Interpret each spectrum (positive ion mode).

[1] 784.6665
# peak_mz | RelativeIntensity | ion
766.6569 | 100 | C46H88NO7+
749.6270 | 2 | 
643.6021 | 70 | C43H79O3+
622.6134 | 16 | C40H80NO3+
604.6033 | 41 | C40H78NO2+
586.5895 | 2 | 
551.5050 | 5 | C35H67O4+
511.3983 | 9 | C30H55O6+
483.3663 | 2 | 
393.2915 | 3 | 
255.1594 | 3 | 
184.0737 | 2 | 
Likely formula C46H89NO8 ([M+H]+, ion C46H90NO8+). Class: Sphingolipids. It comes off at 1201 s.

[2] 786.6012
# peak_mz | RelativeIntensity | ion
786.5992 | 100 | C44H85NO8P+ (precursor)
768.6600 | 8 | 
766.0606 | 1 | 
723.5800 | 1 | 
645.6033 | 5 | 
624.6291 | 29 | C40H82NO3+
624.5286 | 1 | 
612.1942 | 1 | 
606.6129 | 2 | 
346.7423 | 1 | 
272.2339 | 1 | 
186.8902 | 1 | 
184.0737 | 17 | C5H15NO4P+
102.9428 | 1 | 
phosphatidylcholine; PC 36:2; C44H84NO8P; [M+H]+. Sum composition; the individual chains are not resolved. It comes off at 1201 s.

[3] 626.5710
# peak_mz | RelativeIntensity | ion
609.5436 | 11 | C38H73O5+
608.5706 | 11 | 
591.5353 | 100 | C38H71O4+
524.8776 | 7 | 
504.3045 | 8 | 
353.3071 | 29 | C22H41O3+
341.3069 | 8 | C21H41O3+
339.2911 | 52 | C21H39O3+
327.2896 | 66 | C20H39O3+
313.2743 | 23 | C19H37O3+
308.0927 | 7 | 
305.8940 | 6 | 
159.8691 | 6 | 
137.8655 | 5 | 
Level 3: DG 35:1 | C38H72O5 | [M+NH4]+. It comes off at 1202 s.

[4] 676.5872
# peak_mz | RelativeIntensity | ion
659.5638 | 28 | C42H75O5+
641.5450 | 7 | 
361.2733 | 21 | C23H37O3+
355.3208 | 100 | C22H43O3+
287.2369 | 32 | C20H31O+
269.2281 | 7 | C20H29+
203.1797 | 7 | C15H23+
Level 3: DG 19:0_20:4 | C42H74O5 | [M+NH4]+. Chain lengths come from the fragments; sn-positions and double-bond positions are open. It comes off at 1204 s.

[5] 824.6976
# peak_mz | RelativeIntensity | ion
824.6987 | 11 | C49H94NO8+ (precursor)
806.6879 | 100 | C49H92NO7+
662.6454 | 15 | C43H84NO3+
644.6346 | 43 | C43H82NO2+
626.6238 | 4 | 
[M+H]+ of HexCer 43:2;O2, C49H93NO8. It comes off at 1209 s.

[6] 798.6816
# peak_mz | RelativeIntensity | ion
798.6829 | 10 | C47H92NO8+ (precursor)
780.6724 | 100 | C47H90NO7+
636.6295 | 16 | C41H82NO3+
618.6190 | 45 | C41H80NO2+
600.6079 | 4 | 
Likely formula C47H91NO8 ([M+H]+, ion C47H92NO8+). Class: Sphingolipids. It comes off at 1209 s.

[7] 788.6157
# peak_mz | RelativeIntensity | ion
788.6166 | 100 | C44H87NO8P+ (precursor)
647.6108 | 7 | C39H84O4P+
646.6174 | 1 | 
645.6122 | 1 | 
626.6362 | 13 | 
625.6327 | 4 | 
624.6309 | 2 | C40H82NO3+
603.5352 | 3 | C39H71O4+
393.2866 | 1 | 
392.2805 | 1 | 
391.2802 | 1 | 
184.0735 | 15 | C5H15NO4P+
Level 3: PC 36:1 | C44H86NO8P | [M+H]+. Only the total of carbons and double bonds is known. It comes off at 1211 s.

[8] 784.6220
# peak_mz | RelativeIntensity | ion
784.6221 | 100 | C45H87NO7P+ (precursor)
766.6146 | 2 | 
643.6026 | 19 | C43H79O3+
518.3604 | 8 | C27H53NO6P+
462.2963 | 1 | 
446.3402 | 5 | C24H49NO4P+
421.3681 | 1 | 
418.3082 | 4 | 
395.3521 | 25 | C25H47O3+
393.3359 | 3 | C25H45O3+
392.2925 | 4 | 
390.2767 | 41 | 
367.3203 | 2 | C23H43O3+
364.2607 | 1 | 
339.2892 | 3 | C21H39O3+
Likely formula C45H86NO7P ([M+H]+, ion C45H87NO7P+). Class: Glycerophospholipids. It comes off at 1212 s.

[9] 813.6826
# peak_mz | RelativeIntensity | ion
813.6857 | 100 | C47H94N2O6P+ (precursor)
795.6748 | 1 | 
651.6478 | 11 | C46H83O+
650.6443 | 2 | C42H84NO3+
633.6381 | 1 | 
628.5374 | 1 | 
184.0734 | 37 | C5H15NO4P+
70.9458 | 1 | 
SM 42:2;O2, C47H93N2O6P, [M+H]+; sphingomyelin by its class-specific fragments. It comes off at 1213 s.

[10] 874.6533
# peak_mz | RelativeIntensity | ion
874.6541 | 42 | C48H93NO10P+ (precursor)
829.6976 | 11 | 
811.6862 | 44 | 
810.6825 | 2 | 
689.6446 | 100 | C45H85O4+
667.6451 | 4 | 
649.6316 | 6 | C46H81O+
Fragments are those of a phosphatidylserine. Mass fits PS 42:1, C48H92NO10P, as [M+H]+. It comes off at 1215 s.

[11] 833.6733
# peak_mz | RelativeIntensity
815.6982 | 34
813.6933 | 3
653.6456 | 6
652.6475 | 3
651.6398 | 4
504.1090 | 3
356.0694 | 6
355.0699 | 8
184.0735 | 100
Unknown. It comes off at 1216 s.

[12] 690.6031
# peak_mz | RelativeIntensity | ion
690.6061 | 31 | C43H80NO5+ (precursor)
673.5783 | 100 | C43H77O5+
655.5617 | 23 | C43H75O4+
461.5333 | 5 | 
389.3050 | 72 | C25H41O3+
341.3050 | 97 | C21H41O3+
315.2686 | 32 | C22H35O+
297.2584 | 6 | C22H33+
226.0584 | 5 | 
[M+NH4]+ of DG 18:0_22:4, C43H76O5 (rule-based lipid annotation). Double-bond positions are not determined. It comes off at 1217 s.

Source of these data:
Organism: Mus musculus
Acquired on: Q Exactive
Extract: chloroform lipid extract, 3x diluted
Genotype: wild type
Material: whole brain
Project: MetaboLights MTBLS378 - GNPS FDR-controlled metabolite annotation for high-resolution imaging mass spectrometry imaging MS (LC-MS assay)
